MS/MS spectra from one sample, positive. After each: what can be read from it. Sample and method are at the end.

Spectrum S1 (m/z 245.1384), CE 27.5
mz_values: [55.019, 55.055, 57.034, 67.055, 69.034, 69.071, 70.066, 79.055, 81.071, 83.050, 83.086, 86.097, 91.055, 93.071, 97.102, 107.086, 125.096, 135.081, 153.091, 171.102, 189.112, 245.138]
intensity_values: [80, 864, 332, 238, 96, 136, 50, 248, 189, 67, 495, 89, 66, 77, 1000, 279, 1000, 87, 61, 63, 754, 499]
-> The ion is C12H21O5+. (p = 1.00).
Peak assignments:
  55.019: C3H3O+
  55.055: C4H7+
  57.034: C3H5O+
  67.055: C5H7+
  69.034: C4H5O+
  69.071: C5H9+
  79.055: C6H7+
  81.071: C6H9+
  83.050: C5H7O+
  83.086: C6H11+
  91.055: C7H7+
  93.071: C7H9+
  97.102: C7H13+
  107.086: C8H11+
  125.096: C8H13O+
  135.081: C9H11O+
  153.091: C9H13O2+ loss of C3H8O3
  171.102: C9H15O3+ loss of C3H6O2
  189.112: C9H17O4+ loss of C3H4O
  245.138: C12H21O5+ precursor

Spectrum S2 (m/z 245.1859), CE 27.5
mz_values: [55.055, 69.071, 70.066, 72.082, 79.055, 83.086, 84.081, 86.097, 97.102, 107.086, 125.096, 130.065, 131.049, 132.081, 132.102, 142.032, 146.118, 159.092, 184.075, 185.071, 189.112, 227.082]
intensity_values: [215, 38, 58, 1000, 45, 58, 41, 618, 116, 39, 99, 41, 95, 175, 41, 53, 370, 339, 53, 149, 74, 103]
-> Ion C12H25N2O3+, likely [M+H]+ of C12H24N2O3; structure open. (p = 0.94).
Peak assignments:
  55.055: C4H7+
  70.066: C4H8N+
  72.082: C4H10N+
  79.055: C6H7+
  83.086: C6H11+
  84.081: C5H10N+
  86.097: C5H12N+
  97.102: C7H13+
  125.096: C8H13O+
  130.065: C9H8N+
  131.049: C9H7O+
  132.081: C9H10N+
  132.102: C6H14NO2+
  146.118: C7H16NO2+ loss of C5H9NO

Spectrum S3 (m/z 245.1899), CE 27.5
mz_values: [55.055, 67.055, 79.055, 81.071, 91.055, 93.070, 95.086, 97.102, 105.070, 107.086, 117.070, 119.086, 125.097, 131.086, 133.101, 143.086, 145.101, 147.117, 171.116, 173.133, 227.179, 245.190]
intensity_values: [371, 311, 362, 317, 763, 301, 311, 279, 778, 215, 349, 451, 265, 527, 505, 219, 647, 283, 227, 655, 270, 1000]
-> The ion is C17H25O+. (p = 1.00).
Peak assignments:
  55.055: C4H7+
  67.055: C5H7+
  79.055: C6H7+
  81.071: C6H9+
  91.055: C7H7+
  93.070: C7H9+
  95.086: C7H11+
  97.102: C7H13+
  105.070: C8H9+
  107.086: C8H11+
  117.070: C9H9+
  119.086: C9H11+
  125.097: C8H13O+
  131.086: C10H11+
  133.101: C10H13+
  143.086: C11H11+
  145.101: C11H13+
  147.117: C11H15+ loss of C6H10O
  171.116: C13H15+ loss of C4H10O
  173.133: C13H17+ loss of C4H8O
  227.179: C17H23+ loss of H2O
  245.190: C17H25O+ precursor

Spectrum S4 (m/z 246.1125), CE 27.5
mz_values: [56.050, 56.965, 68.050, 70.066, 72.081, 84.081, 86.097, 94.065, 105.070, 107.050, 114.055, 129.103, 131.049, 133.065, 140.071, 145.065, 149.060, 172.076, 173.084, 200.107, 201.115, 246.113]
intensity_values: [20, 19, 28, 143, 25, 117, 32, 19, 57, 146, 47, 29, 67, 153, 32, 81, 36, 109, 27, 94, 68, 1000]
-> The ion is C14H16NO3+. (p = 0.99).
Peak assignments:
  56.050: C3H6N+
  68.050: C4H6N+
  70.066: C4H8N+
  72.081: C4H10N+
  84.081: C5H10N+
  94.065: C6H8N+
  105.070: C8H9+
  107.050: C7H7O+
  114.055: C5H8NO2+
  131.049: C9H7O+
  133.065: C9H9O+
  140.071: C7H10NO2+
  145.065: C10H9O+
  149.060: C9H9O2+ loss of C5H7NO
  172.076: C11H10NO+ loss of C3H6O2
  173.084: C11H11NO+•
  200.107: C13H14NO+ loss of CH2O2
  201.115: C13H15NO+•
  246.113: C14H16NO3+ precursor

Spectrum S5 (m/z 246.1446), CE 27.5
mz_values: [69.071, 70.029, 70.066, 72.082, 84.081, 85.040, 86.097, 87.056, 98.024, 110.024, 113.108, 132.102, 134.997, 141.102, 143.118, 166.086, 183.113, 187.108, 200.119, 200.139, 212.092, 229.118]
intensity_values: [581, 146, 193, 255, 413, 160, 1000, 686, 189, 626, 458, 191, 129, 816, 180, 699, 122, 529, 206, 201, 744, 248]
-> Ion C10H20N3O4+, likely [M+H]+ of C10H19N3O4; structure open. Class: Carboxylic acids and derivatives. (p = 0.97).
Peak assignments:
  69.071: C5H9+
  70.029: C3H4NO+
  70.066: C4H8N+
  72.082: C4H10N+
  84.081: C5H10N+
  85.040: C3H5N2O+
  86.097: C5H12N+
  87.056: C3H7N2O+
  98.024: C4H4NO2+
  110.024: C5H4NO2+
  113.108: C6H13N2+
  132.102: C6H14NO2+
  141.102: C7H13N2O+
  143.118: C7H15N2O+
  166.086: C9H12NO2+ loss of CH8N2O2
  183.113: C9H15N2O2+ loss of CH5NO2
  187.108: C8H15N2O3+ loss of C2H5NO
  200.139: C9H18N3O2+ loss of CH2O2
Ranked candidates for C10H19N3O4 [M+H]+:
  0.18 Asparaginyl-Isoleucine, CCC(C)C(NC(=O)C(N)CC(N)=O)C(=O)O
  0.04 Asn-Leu, CC(C)CC(NC(=O)C(N)CC(N)=O)C(=O)O
  0.78 none of these

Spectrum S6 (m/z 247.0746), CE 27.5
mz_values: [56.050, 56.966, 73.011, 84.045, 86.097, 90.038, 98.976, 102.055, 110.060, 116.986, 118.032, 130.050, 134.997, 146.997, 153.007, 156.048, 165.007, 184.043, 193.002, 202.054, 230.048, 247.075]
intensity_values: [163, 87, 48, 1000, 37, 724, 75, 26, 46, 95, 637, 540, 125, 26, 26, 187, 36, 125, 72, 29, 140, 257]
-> Ion C9H15N2O4S+, likely [M+H]+ of C9H14N2O4S; structure open. Class: Carboxylic acids and derivatives. (p = 0.96).
Peak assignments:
  56.050: C3H6N+
  73.011: C3H5S+
  84.045: C4H6NO+
  90.038: C3H8NS+
  98.976: H3O4S+
  110.060: C6H8NO+
  118.032: C4H8NOS+
  130.050: C5H8NO3+
  156.048: C7H10NOS+ loss of C2H5NO3
  184.043: C8H10NO2S+ loss of CH5NO2
  230.048: C9H12NO4S+ loss of NH3
  247.075: C9H15N2O4S+ precursor
Ranked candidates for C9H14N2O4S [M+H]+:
  0.17 NC(CCC(=O)NC1CCSC1=O)C(=O)O (in silico)
  0.83 none of these

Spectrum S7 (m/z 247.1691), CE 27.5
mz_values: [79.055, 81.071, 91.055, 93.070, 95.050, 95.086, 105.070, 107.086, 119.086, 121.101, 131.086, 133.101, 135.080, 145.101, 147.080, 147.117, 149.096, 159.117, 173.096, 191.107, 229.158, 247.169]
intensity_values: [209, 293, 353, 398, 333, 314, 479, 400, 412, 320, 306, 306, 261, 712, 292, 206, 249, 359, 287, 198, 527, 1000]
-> The ion is C16H23O2+. (p = 1.00).
Peak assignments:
  79.055: C6H7+
  81.071: C6H9+
  91.055: C7H7+
  93.070: C7H9+
  95.050: C6H7O+
  95.086: C7H11+
  105.070: C8H9+
  107.086: C8H11+
  119.086: C9H11+
  121.101: C9H13+
  131.086: C10H11+
  133.101: C10H13+
  135.080: C9H11O+
  145.101: C11H13+
  147.080: C10H11O+
  147.117: C11H15+
  149.096: C10H13O+ loss of C6H10O
  159.117: C12H15+ loss of C4H8O2
  173.096: C12H13O+ loss of C4H10O
  191.107: C12H15O2+ loss of C4H8
  229.158: C16H21O+ loss of H2O
  247.169: C16H23O2+ precursor

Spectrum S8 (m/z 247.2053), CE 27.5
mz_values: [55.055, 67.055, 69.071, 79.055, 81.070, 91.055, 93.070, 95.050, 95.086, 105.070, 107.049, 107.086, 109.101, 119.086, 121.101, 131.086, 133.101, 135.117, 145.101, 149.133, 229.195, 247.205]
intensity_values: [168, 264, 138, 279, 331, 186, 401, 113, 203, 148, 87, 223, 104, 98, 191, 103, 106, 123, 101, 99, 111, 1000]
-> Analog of FA 18:4; mass difference -30.0106, -CH2O. Ion C17H27O+, neutral C17H26O. The scaffold is a hypothesis.
Peak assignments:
  55.055: C4H7+
  67.055: C5H7+
  69.071: C5H9+
  79.055: C6H7+
  81.070: C6H9+
  91.055: C7H7+
  93.070: C7H9+
  95.050: C6H7O+
  95.086: C7H11+
  105.070: C8H9+
  107.086: C8H11+
  109.101: C8H13+
  119.086: C9H11+
  121.101: C9H13+
  131.086: C10H11+
  133.101: C10H13+
  135.117: C10H15+
  145.101: C11H13+
  149.133: C11H17+ loss of C6H10O
  229.195: C17H25+ loss of H2O
  247.205: C17H27O+ precursor

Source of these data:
Species named by the depositors: Cucurbita moschata
MS platform: Q Exactive
Title: Reference metabolome of Cucurbita moschata, several tissues, redundant spectra removed
